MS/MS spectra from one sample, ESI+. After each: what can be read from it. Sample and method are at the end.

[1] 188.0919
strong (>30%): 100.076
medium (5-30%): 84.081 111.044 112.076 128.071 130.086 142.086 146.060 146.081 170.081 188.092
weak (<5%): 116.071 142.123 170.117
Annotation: Ion formula C8H14NO4+; adduct and structure open. tR 0.4 min.
Peaks: 84.081 C5H10N+ | 100.076 C5H10NO+ (C3H4O3 lost) | 111.044 C6H7O2+ (C2H7NO2 lost) | 112.076 C6H10NO+ (C2H4O3 lost) | 128.071 C6H10NO2+ (C2H4O2 lost) | 130.086 C6H12NO2+ (C2H2O2 lost) | 142.086 C7H12NO2+ (CH2O2 lost) | 146.081 C6H12NO3+ (C2H2O lost) | 170.081 C8H12NO3+ (H2O lost) | 188.092 C8H14NO4+ (precursor)

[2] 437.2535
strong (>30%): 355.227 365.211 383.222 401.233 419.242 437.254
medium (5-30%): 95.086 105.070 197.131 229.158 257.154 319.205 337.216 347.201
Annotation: Level 3: related to the [M+H]+ ion of 3a-7,12-diketo-cholanic-acid, CC(CCC(=O)O)C1CCC2C3C(=O)CC4CC(O)CCC4(C)C3CC(=O)C12C, with +O2 (+31.9898 Da). Formula C24H36O7, [M+H]+. Treat the relationship as a lead only. tR 3.9 min.
Peaks: 95.086 C7H11+ | 105.070 C8H9+ | 229.158 C16H21O+ | 257.154 C17H21O2+ | 337.216 C23H29O2+ | 355.227 C23H31O3+ (CH6O4 lost) | 365.211 C24H29O3+ (H8O4 lost) | 383.222 C24H31O4+ (3 H2O lost) | 401.233 C24H33O5+ (2 H2O lost) | 419.242 C24H35O6+ (H2O lost) | 437.254 C24H37O7+ (precursor)

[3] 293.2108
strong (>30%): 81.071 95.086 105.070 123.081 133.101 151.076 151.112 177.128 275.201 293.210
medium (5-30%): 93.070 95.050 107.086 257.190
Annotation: No confident match or formula. tR 4.0 min.

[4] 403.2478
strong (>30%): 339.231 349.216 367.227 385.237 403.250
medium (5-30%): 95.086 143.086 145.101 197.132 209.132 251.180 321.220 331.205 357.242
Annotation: Ion formula C24H35O5+; adduct and structure open. Class: Steroids and steroid derivatives. tR 4.0 min.
Peaks: 95.086 C7H11+ | 143.086 C11H11+ | 145.101 C11H13+ | 197.132 C15H17+ | 209.132 C16H17+ | 251.180 C19H23+ | 357.242 C23H33O3+ (CH2O2 lost) | 367.227 C24H31O3+ (2 H2O lost) | 385.237 C24H33O4+ (H2O lost) | 403.250 C24H35O5+ (precursor)

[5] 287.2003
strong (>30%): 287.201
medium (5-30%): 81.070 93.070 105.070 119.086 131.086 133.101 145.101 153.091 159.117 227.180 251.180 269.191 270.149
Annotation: Ion formula C19H27O2+; adduct and structure open. tR 4.1 min.
Peaks: 81.070 C6H9+ | 93.070 C7H9+ | 105.070 C8H9+ | 119.086 C9H11+ | 131.086 C10H11+ | 145.101 C11H13+ | 153.091 C9H13O2+ | 159.117 C12H15+ | 227.180 C17H23+ (C2H4O2 lost) | 251.180 C19H23+ (2 H2O lost) | 269.191 C19H25O+ (H2O lost) | 287.201 C19H27O2+ (precursor)

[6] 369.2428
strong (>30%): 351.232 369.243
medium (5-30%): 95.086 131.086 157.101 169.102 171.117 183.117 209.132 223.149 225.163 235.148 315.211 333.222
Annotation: Ion formula C24H33O3+; adduct and structure open. tR 4.3 min.
Peaks: 95.086 C7H11+ | 131.086 C10H11+ | 157.101 C12H13+ | 169.102 C13H13+ | 171.117 C13H15+ | 183.117 C14H15+ | 209.132 C16H17+ | 223.149 C17H19+ | 225.163 C17H21+ | 235.148 C18H19+ | 315.211 C24H27+ (3 H2O lost) | 333.222 C24H29O+ (2 H2O lost) | 351.232 C24H31O2+ (H2O lost) | 369.243 C24H33O3+ (precursor)

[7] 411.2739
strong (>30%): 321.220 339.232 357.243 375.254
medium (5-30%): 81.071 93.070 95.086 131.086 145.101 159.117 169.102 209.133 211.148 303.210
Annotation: Likely formula C23H38O6 ([M+H]+, ion C23H39O6+). Class: Steroids and steroid derivatives. tR 4.5 min.
Peaks: 81.071 C6H9+ | 93.070 C7H9+ | 95.086 C7H11+ | 131.086 C10H11+ | 145.101 C11H13+ | 159.117 C12H15+ | 169.102 C13H13+ | 209.133 C16H17+ | 211.148 C16H19+ | 339.232 C23H31O2+ (H8O4 lost) | 357.243 C23H33O3+ (3 H2O lost) | 375.254 C23H35O4+ (2 H2O lost)

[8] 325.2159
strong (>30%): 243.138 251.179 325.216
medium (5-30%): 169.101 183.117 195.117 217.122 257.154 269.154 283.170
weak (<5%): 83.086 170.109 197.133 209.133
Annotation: Ion formula C22H29O2+; adduct and structure open. tR 4.5 min.
Peaks: 83.086 C6H11+ | 169.101 C13H13+ | 183.117 C14H15+ | 195.117 C15H15+ | 217.122 C14H17O2+ | 243.138 C16H19O2+ (C6H10 lost) | 251.179 C19H23+ (C3H6O2 lost) | 257.154 C17H21O2+ (C5H8 lost) | 269.154 C18H21O2+ (C4H8 lost) | 283.170 C19H23O2+ (C3H6 lost) | 325.216 C22H29O2+ (precursor)

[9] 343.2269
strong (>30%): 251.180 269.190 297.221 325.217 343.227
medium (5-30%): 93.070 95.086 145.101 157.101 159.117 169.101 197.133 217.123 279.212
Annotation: Ion formula C22H31O3+; adduct and structure open. tR 4.5 min.
Peaks: 93.070 C7H9+ | 95.086 C7H11+ | 145.101 C11H13+ | 157.101 C12H13+ | 159.117 C12H15+ | 169.101 C13H13+ | 197.133 C15H17+ | 217.123 C14H17O2+ | 251.180 C19H23+ (C3H8O3 lost) | 269.190 C19H25O+ (C3H6O2 lost) | 279.212 C21H27+ (CH2O2 + H2O lost) | 297.221 C21H29O+ (CH2O2 lost) | 325.217 C22H29O2+ (H2O lost) | 343.227 C22H31O3+ (precursor)

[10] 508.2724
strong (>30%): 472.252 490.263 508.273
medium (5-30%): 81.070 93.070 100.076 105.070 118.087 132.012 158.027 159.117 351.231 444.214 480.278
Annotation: The ion is best explained as C27H42NO6S+. tR 4.6 min.
Peaks: 81.070 C6H9+ | 93.070 C7H9+ | 100.076 C5H10NO+ | 105.070 C8H9+ | 118.087 C5H12NO2+ | 132.012 C4H6NO2S+ | 158.027 C6H8NO2S+ | 159.117 C12H15+ | 472.252 C27H38NO4S+ (2 H2O lost) | 480.278 C26H42NO5S+ (CO lost) | 490.263 C27H40NO5S+ (H2O lost) | 508.273 C27H42NO6S+ (precursor)

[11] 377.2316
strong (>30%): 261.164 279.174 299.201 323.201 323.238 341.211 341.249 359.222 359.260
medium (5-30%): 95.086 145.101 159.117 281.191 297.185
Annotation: Ion formula C22H33O5+; adduct and structure open. tR 4.7 min.
Peaks: 95.086 C7H11+ | 145.101 C11H13+ | 159.117 C12H15+ | 261.164 C20H21+ | 279.174 C20H23O+ (C2H10O4 lost) | 281.191 C20H25O+ (C2H8O4 lost) | 297.185 C20H25O2+ (C2H8O3 lost) | 299.201 C20H27O2+ (C2H6O3 lost) | 323.201 C22H27O2+ (3 H2O lost) | 341.211 C22H29O3+ (2 H2O lost) | 359.222 C22H31O4+ (H2O lost)

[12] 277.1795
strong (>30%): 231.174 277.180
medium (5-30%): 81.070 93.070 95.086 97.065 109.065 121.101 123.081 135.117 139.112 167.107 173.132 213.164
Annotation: Ion formula C17H25O3+; adduct and structure open. tR 4.9 min.
Structure candidates for C17H24O3 [M+H]+, most likely first: 0.44 13-Keto-8(14)-Podocarpen-18-oic acid, CC1(C(=O)O)CCCC2(C)C3CCC(=O)C=C3CCC12 | 0.56 other
Peaks: 81.070 C6H9+ | 93.070 C7H9+ | 95.086 C7H11+ | 97.065 C6H9O+ | 109.065 C7H9O+ | 123.081 C8H11O+ | 135.117 C10H15+ | 139.112 C9H15O+ | 167.107 C10H15O2+ | 173.132 C13H17+ | 213.164 C16H21+ (CH2O2 + H2O lost) | 231.174 C16H23O+ (CH2O2 lost) | 277.180 C17H25O3+ (precursor)

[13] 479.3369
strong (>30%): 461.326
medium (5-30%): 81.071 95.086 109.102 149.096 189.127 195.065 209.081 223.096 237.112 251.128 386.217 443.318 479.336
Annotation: Ion formula C28H47O6+; adduct and structure open. tR 5.2 min.
Peaks: 81.071 C6H9+ | 95.086 C7H11+ | 109.102 C8H13+ | 149.096 C10H13O+ | 189.127 C13H17O+ | 195.065 C10H11O4+ | 209.081 C11H13O4+ | 237.112 C13H17O4+ | 251.128 C14H19O4+ | 461.326 C28H45O5+ (H2O lost) | 479.336 C28H47O6+ (precursor)

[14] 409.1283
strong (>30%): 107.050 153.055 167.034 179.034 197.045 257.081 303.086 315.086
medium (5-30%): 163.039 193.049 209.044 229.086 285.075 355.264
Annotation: Likely formula C23H20O7 ([M+H]+, ion C23H21O7+). tR 5.3 min.
Peaks: 107.050 C7H7O+ | 153.055 C8H9O3+ | 163.039 C9H7O3+ | 167.034 C8H7O4+ | 179.034 C9H7O4+ | 193.049 C10H9O4+ | 197.045 C9H9O5+ | 209.044 C10H9O5+ | 229.086 C14H13O3+ | 257.081 C15H13O4+ | 303.086 C16H15O6+ | 315.086 C17H15O6+ (C6H6O lost)

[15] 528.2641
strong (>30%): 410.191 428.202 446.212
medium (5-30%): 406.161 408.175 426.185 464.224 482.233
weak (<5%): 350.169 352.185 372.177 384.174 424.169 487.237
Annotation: Unknown. tR 5.8 min.

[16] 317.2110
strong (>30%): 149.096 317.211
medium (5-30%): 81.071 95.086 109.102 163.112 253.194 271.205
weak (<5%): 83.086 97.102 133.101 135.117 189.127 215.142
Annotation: Likely formula C20H28O3 ([M+H]+, ion C20H29O3+). tR 5.9 min.
Structure candidates for C20H28O3 [M+H]+, most likely first: 0.44 CC(C)C1C=CC2=C(CCC3C(C)(C(=O)O)CCCC23C)C1=O | 0.13 C=CC1(C)CC2CCC3C(C)(C(=O)O)CCCC3(C)C2=CC1=O | 0.11 CC(C)C1=CC2=CCC3C(C)(C(=O)O)CCCC3(C)C2CC1=O | 0.07 C=C1C(=O)C23CCC1CC2C1(C)CCCC(C)(C(=O)O)C1CC3 | 0.04 CC1=CC23CCC4C(C)(C(=O)O)CCCC4(C)C2CC1C(=O)C3 | 0.21 other
Peaks: 81.071 C6H9+ | 83.086 C6H11+ | 95.086 C7H11+ | 97.102 C7H13+ | 109.102 C8H13+ | 135.117 C10H15+ | 149.096 C10H13O+ | 163.112 C11H15O+ | 189.127 C13H17O+ | 271.205 C19H27O+ (CH2O2 lost) | 317.211 C20H29O3+ (precursor)

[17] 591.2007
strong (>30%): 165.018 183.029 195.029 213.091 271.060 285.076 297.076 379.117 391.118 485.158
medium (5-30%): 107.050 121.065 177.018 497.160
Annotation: Likely formula C36H30O8 ([M+H]+, ion C36H31O8+). tR 6.0 min.
Peaks: 107.050 C7H7O+ | 121.065 C8H9O+ | 165.018 C8H5O4+ | 177.018 C9H5O4+ | 183.029 C8H7O5+ | 195.029 C9H7O5+ | 213.091 C14H13O2+ | 271.060 C15H11O5+ | 285.076 C16H13O5+ | 297.076 C17H13O5+ | 391.118 C23H19O6+ | 497.160 C30H25O7+ (C6H6O lost)

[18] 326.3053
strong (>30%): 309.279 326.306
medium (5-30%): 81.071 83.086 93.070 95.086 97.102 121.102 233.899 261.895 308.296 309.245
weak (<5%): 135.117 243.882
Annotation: [M+H]+ of NAE 18:1, C20H39NO2. tR 7.0 min.
Peaks: 81.071 C6H9+ | 83.086 C6H11+ | 93.070 C7H9+ | 95.086 C7H11+ | 97.102 C7H13+ | 135.117 C10H15+ | 308.296 C20H38NO+ (H2O lost) | 309.279 C20H37O2+ (NH3 lost) | 326.306 C20H40NO2+ (precursor)

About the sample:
Organism: Mus musculus
Instrument: Q Exactive
Sample metadata: extract: methanol-water (4:1); material: feces; time: day 26; method: C18 reverse phase, ESI positive, Q Exactive, microflow; treatment: iron-supplemented diet (0.6% Fe); diet phase: returned to normal diet; health: healthy
Project: 09182020 Mouse diet study microflow
